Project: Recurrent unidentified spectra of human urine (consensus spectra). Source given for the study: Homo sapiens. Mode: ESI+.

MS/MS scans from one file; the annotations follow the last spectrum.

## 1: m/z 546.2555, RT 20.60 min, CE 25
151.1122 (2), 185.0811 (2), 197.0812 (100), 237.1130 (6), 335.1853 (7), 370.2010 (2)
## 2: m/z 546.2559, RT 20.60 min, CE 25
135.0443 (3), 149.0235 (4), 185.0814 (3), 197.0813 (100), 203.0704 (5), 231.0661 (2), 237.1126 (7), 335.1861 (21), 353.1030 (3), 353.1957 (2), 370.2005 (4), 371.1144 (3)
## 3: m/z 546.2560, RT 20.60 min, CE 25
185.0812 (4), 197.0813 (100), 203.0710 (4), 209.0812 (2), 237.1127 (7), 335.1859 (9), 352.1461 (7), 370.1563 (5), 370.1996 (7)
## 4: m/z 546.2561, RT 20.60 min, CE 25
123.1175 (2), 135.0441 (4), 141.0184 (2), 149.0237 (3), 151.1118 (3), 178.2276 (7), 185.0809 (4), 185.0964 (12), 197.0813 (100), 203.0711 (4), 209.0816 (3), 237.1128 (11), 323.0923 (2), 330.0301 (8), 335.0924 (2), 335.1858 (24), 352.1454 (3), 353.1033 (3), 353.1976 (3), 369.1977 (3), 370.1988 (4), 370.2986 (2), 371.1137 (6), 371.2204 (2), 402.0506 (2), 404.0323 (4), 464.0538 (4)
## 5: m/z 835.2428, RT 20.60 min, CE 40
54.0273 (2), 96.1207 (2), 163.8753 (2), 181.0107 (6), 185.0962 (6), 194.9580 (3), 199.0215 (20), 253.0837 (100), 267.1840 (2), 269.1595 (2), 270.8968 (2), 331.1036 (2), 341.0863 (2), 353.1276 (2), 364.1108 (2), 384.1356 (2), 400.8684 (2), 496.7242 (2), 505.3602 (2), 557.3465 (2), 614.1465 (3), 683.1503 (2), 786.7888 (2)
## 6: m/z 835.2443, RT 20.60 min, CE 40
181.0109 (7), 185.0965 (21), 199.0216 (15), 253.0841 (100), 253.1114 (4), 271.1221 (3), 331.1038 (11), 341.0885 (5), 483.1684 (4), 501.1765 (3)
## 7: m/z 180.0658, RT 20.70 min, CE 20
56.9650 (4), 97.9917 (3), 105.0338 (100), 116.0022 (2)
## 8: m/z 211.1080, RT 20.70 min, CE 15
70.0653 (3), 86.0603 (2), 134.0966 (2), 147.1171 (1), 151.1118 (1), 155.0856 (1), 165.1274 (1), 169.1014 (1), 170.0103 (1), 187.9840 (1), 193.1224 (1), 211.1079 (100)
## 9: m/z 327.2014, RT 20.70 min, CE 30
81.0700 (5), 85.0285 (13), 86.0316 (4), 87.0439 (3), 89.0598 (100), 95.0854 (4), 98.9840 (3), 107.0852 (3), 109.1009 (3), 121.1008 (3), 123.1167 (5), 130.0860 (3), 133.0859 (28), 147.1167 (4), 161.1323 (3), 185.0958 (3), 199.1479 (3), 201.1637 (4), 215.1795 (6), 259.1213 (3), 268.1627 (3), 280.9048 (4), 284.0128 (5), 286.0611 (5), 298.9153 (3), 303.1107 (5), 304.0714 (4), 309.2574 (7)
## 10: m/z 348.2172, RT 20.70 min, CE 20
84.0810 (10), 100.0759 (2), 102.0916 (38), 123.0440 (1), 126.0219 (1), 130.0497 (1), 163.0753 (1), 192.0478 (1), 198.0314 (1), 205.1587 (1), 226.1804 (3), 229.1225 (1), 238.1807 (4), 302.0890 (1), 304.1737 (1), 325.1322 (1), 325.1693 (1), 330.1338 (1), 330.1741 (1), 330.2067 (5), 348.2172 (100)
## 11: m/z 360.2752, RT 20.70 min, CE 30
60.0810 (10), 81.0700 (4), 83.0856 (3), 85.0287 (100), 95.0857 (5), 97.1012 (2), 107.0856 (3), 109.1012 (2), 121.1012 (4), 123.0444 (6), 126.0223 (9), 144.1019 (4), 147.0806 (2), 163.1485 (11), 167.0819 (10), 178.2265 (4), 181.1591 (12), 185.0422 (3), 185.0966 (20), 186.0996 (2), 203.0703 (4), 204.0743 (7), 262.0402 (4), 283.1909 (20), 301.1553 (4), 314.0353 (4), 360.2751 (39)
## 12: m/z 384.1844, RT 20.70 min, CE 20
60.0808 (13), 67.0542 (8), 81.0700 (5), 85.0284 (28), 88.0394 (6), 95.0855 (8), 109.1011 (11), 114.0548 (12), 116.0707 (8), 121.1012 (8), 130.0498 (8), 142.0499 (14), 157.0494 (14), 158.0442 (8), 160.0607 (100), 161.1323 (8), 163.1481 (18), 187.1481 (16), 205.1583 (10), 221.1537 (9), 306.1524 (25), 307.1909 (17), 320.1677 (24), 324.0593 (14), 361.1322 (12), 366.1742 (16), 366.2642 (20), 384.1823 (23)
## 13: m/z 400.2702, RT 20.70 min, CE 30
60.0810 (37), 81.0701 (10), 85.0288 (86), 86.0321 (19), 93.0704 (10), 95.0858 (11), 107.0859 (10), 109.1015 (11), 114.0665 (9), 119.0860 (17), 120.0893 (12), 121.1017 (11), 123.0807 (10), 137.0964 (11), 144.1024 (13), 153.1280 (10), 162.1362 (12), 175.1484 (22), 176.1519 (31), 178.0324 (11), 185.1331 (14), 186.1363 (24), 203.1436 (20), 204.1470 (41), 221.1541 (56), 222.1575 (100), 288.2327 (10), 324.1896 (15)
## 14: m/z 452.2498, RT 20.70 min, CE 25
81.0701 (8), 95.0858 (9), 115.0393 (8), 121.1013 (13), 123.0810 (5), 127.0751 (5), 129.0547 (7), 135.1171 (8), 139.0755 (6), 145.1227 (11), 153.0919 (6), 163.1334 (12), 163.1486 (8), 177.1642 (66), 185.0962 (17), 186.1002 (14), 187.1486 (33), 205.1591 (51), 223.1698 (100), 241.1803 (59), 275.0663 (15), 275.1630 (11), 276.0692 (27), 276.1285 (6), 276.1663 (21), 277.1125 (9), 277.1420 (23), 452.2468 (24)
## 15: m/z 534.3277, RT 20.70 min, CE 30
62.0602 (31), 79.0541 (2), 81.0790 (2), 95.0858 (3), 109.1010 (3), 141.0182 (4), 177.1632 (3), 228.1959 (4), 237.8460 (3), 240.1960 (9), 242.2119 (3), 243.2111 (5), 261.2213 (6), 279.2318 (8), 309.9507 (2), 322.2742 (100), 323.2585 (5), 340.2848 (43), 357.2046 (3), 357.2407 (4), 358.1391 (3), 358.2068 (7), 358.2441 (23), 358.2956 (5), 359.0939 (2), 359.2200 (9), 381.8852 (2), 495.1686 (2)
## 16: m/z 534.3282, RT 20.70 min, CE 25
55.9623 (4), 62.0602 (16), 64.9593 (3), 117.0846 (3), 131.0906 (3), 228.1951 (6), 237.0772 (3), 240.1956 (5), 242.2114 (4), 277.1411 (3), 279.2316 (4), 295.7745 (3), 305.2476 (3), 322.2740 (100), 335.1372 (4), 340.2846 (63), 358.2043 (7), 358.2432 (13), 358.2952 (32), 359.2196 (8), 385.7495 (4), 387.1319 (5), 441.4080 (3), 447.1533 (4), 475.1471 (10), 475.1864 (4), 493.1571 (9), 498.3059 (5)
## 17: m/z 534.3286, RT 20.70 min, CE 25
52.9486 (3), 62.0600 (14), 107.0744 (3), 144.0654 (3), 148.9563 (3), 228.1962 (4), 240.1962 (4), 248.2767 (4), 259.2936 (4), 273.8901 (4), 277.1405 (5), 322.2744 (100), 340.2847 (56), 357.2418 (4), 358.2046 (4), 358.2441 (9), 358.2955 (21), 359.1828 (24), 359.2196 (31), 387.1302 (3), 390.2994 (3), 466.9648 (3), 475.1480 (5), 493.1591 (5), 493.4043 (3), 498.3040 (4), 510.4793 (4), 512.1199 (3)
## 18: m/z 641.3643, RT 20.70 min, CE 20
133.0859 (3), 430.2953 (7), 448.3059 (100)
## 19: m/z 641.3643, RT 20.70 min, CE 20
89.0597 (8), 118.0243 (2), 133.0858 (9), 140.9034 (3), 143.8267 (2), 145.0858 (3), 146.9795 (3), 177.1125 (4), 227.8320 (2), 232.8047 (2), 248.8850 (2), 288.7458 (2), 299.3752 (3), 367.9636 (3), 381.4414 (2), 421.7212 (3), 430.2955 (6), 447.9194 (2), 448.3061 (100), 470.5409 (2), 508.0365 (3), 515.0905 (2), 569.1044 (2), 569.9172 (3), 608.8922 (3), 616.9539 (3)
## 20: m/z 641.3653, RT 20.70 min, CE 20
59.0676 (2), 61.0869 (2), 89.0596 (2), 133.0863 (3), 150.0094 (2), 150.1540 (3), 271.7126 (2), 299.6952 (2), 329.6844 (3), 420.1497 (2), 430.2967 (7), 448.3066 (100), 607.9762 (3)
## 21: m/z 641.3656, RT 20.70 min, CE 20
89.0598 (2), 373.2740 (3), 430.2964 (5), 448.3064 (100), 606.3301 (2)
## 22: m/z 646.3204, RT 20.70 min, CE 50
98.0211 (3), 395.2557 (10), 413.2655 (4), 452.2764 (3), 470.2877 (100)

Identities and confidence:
1 (546.2555): C25H40NO12+; most likely C25H36O12 as [M+NH4]+. No structure assigned.
Peaks: m/z 197.0812 C10H13O4+; m/z 237.1130 C13H17O4+; m/z 335.1853 C19H27O5+
2 (546.2559): C25H40NO12+; most likely C25H36O12 as [M+NH4]+. No structure assigned.
Peaks: m/z 197.0813 C10H13O4+; m/z 203.0704 C12H11O3+; m/z 237.1126 C13H17O4+; m/z 335.1861 C19H27O5+
3 (546.2560): C25H40NO12+; most likely C25H36O12 as [M+NH4]+. No structure assigned.
Peaks: m/z 197.0813 C10H13O4+; m/z 237.1127 C13H17O4+; m/z 335.1859 C19H27O5+
4 (546.2561): C25H40NO12+; most likely C25H36O12 as [M+NH4]+. No structure assigned.
Peaks: m/z 185.0964 C13H13O+; m/z 197.0813 C10H13O4+; m/z 237.1128 C13H17O4+; m/z 335.1858 C19H27O5+
5 (835.2428): Ion formula C40H44NaO18+; adduct and structure open.
Ranked candidates for C20H22O9 [2M+Na]+: Naproxen Glucuronide, COc1ccc2cc(C(C)C(=O)OC3OC(C(=O)O)C(O)C(O)C3O)ccc2c1: 30%; COc1cccc2cc(C(C)C(=O)OC3OC(C(=O)O)C(O)C(O)C3O)ccc12: 4%; COc1ccc2cc(C(C)C(=O)OC3C(C(=O)O)OC(O)C(O)C3O)ccc2c1: 4%; other: 62%
Peaks: m/z 181.0107 C6H6NaO5+; m/z 185.0962 C13H13O+; m/z 199.0215 C6H8NaO6+; m/z 253.0837 C14H14NaO3+
6 (835.2443): Ion formula C40H44NaO18+; adduct and structure open.
Ranked candidates for C20H22O9 [2M+Na]+: Naproxen Glucuronide, COc1ccc2cc(C(C)C(=O)OC3OC(C(=O)O)C(O)C(O)C3O)ccc2c1: 30%; COc1cccc2cc(C(C)C(=O)OC3OC(C(=O)O)C(O)C(O)C3O)ccc12: 4%; COc1ccc2cc(C(C)C(=O)OC3C(C(=O)O)OC(O)C(O)C3O)ccc2c1: 4%; other: 62%
Peaks: m/z 181.0109 C6H6NaO5+; m/z 185.0965 C13H13O+; m/z 199.0216 C6H8NaO6+; m/z 253.0841 C14H14NaO3+; m/z 331.1038 C14H19O9+
7 (180.0658): Ion formula C9H10NO3+; adduct and structure open.
Peaks: m/z 105.0338 C7H5O+ loss of C2H5NO2
8 (211.1080): C10H15N2O3+; most likely C10H14N2O3 as [M+H]+. No structure assigned.
Ranked candidates for C10H14N2O3 [M+H]+: Cyclic-Pro-hyp, O=C1C2CC(O)CN2C(=O)C2CCCN12: 29%; other: 71%
Peaks: m/z 70.0653 C4H8N+; m/z 86.0603 C4H8NO+; m/z 134.0966 C9H12N+ loss of CH3NO3; m/z 211.1079 C10H15N2O3+ precursor
9 (327.2014): C14H30O8, seen as [M+H]+; assigned to heptaethylene glycol, OCCOCCOCCOCCOCCOCCOCCO. Likely class: Organooxygen compounds.
Ranked candidates for C14H30O8 [M+H]+: heptaethylene glycol, OCCOCCOCCOCCOCCOCCOCCO: 100%; other: 0%
Peaks: m/z 81.0700 C6H9+; m/z 85.0285 C4H5O2+; m/z 89.0598 C4H9O2+ from *CCOCCO; m/z 123.1167 C9H15+; m/z 133.0859 C6H13O3+ from *CCOCCOCCO
10 (348.2172): C20H30NO4+; most likely C20H29NO4 as [M+H]+. No structure assigned.
Peaks: m/z 84.0810 C5H10N+; m/z 100.0759 C5H10NO+; m/z 102.0916 C5H12NO+; m/z 226.1804 C13H24NO2+; m/z 238.1807 C14H24NO2+; m/z 330.2067 C20H28NO3+ loss of H2O; m/z 348.2172 C20H30NO4+ precursor
11 (360.2752): Level 3: CAR 12:0;O | C19H37NO5 | [M+H]+.
Peaks: m/z 60.0810 C3H10N+; m/z 81.0700 C6H9+; m/z 85.0287 C4H5O2+; m/z 95.0857 C7H11+; m/z 123.0444 C7H7O2+; m/z 144.1019 C7H14NO2+; m/z 163.1485 C12H19+; m/z 181.1591 C12H21O+; m/z 185.0966 C13H13O+; m/z 283.1909 C16H27O4+ loss of C3H11NO; m/z 360.2751 C19H38NO5+ precursor
12 (384.1844): Ion formula probably C19H30NO5S+.
Peaks: m/z 60.0808 C3H10N+; m/z 67.0542 C5H7+; m/z 81.0700 C6H9+; m/z 85.0284 C4H5O2+; m/z 88.0394 C3H6NO2+; m/z 95.0855 C7H11+; m/z 109.1011 C8H13+; m/z 114.0548 C5H8NO2+; m/z 116.0707 C5H10NO2+; m/z 121.1012 C9H13+; m/z 130.0498 C5H8NO3+; m/z 142.0499 C6H8NO3+; m/z 157.0494 C7H9O4+; m/z 158.0442 C6H8NO4+; m/z 160.0607 C6H10NO4+; m/z 161.1323 C12H17+; m/z 163.1481 C12H19+; m/z 187.1481 C14H19+; m/z 205.1583 C14H21O+; m/z 221.1537 C14H21O2+; m/z 306.1524 C17H24NO2S+ loss of C2H6O3; m/z 307.1909 C18H27O4+ loss of CH3NOS; m/z 320.1677 C18H26NO2S+ loss of CH2O2 + H2O; m/z 366.1742 C19H28NO4S+ loss of H2O; m/z 384.1823 C19H30NO5S+ precursor
13 (400.2702): Lipid: CAR 14:2;O2 (C21H37NO6, [M+H]+).
Peaks: m/z 60.0810 C3H10N+; m/z 81.0701 C6H9+; m/z 85.0288 C4H5O2+; m/z 93.0704 C7H9+; m/z 95.0858 C7H11+; m/z 107.0859 C8H11+; m/z 109.1015 C8H13+; m/z 119.0860 C9H11+; m/z 121.1017 C9H13+; m/z 123.0807 C8H11O+; m/z 137.0964 C9H13O+; m/z 144.1024 C7H14NO2+; m/z 153.1280 C10H17O+; m/z 175.1484 C13H19+; m/z 185.1331 C14H17+; m/z 203.1436 C14H19O+; m/z 221.1541 C14H21O2+; m/z 288.2327 C19H30NO+
14 (452.2498): C20H38NO10+; most likely C20H34O10 as [M+NH4]+. No structure assigned.
Peaks: m/z 81.0701 C6H9+; m/z 95.0858 C7H11+; m/z 115.0393 C5H7O3+; m/z 121.1013 C9H13+; m/z 123.0810 C8H11O+; m/z 127.0751 C7H11O2+; m/z 129.0547 C6H9O3+; m/z 135.1171 C10H15+; m/z 139.0755 C8H11O2+; m/z 145.1227 C8H17O2+; m/z 153.0919 C9H13O2+; m/z 163.1334 C8H19O3+; m/z 163.1486 C12H19+; m/z 177.1642 C13H21+; m/z 185.0962 C13H13O+; m/z 187.1486 C14H19+; m/z 205.1591 C14H21O+; m/z 223.1698 C14H23O2+; m/z 241.1803 C14H25O3+; m/z 452.2468 C20H38NO10+ precursor
15 (534.3277): Ion formula C26H48NO10+; adduct and structure open.
Peaks: m/z 62.0602 C2H8NO+; m/z 141.0182 C6H5O4+; m/z 228.1959 C13H26NO2+; m/z 240.1960 C14H26NO2+; m/z 243.2111 C18H27+; m/z 261.2213 C18H29O+; m/z 279.2318 C18H31O2+; m/z 322.2742 C20H36NO2+; m/z 323.2585 C20H35O3+; m/z 340.2848 C20H38NO3+; m/z 358.2068 C14H32NO9+; m/z 358.2956 C20H40NO4+
16 (534.3282): Ion formula C26H48NO10+; adduct and structure open.
Peaks: m/z 62.0602 C2H8NO+; m/z 240.1956 C14H26NO2+; m/z 322.2740 C20H36NO2+; m/z 340.2846 C20H38NO3+; m/z 358.2952 C20H40NO4+; m/z 498.3059 C26H44NO8+ loss of 2 H2O
17 (534.3286): Ion formula C26H48NO10+; adduct and structure open.
Peaks: m/z 62.0600 C2H8NO+; m/z 240.1962 C14H26NO2+; m/z 322.2744 C20H36NO2+; m/z 340.2847 C20H38NO3+; m/z 358.2955 C20H40NO4+
18 (641.3643): C32H53N2O11+; most likely C32H49NO11 as [M+NH4]+. No structure assigned. This ion alone may not settle the call.
Peaks: m/z 430.2953 C26H40NO4+; m/z 448.3059 C26H42NO5+
19 (641.3643): C32H53N2O11+; most likely C32H49NO11 as [M+NH4]+. No structure assigned. This ion alone may not settle the call.
Peaks: m/z 89.0597 C4H9O2+; m/z 133.0858 C6H13O3+; m/z 430.2955 C26H40NO4+; m/z 448.3061 C26H42NO5+
20 (641.3653): C32H53N2O11+; most likely C32H49NO11 as [M+NH4]+. No structure assigned. This ion alone may not settle the call.
Peaks: m/z 430.2967 C26H40NO4+; m/z 448.3066 C26H42NO5+
21 (641.3656): C32H53N2O11+; most likely C32H49NO11 as [M+NH4]+. No structure assigned. This ion alone may not settle the call.
Peaks: m/z 430.2964 C26H40NO4+; m/z 448.3064 C26H42NO5+
22 (646.3204): C32H49NNaO11+; most likely C32H49NO11 as [M+Na]+. No structure assigned.
Peaks: m/z 395.2557 C24H36NaO3+; m/z 470.2877 C26H41NNaO5+
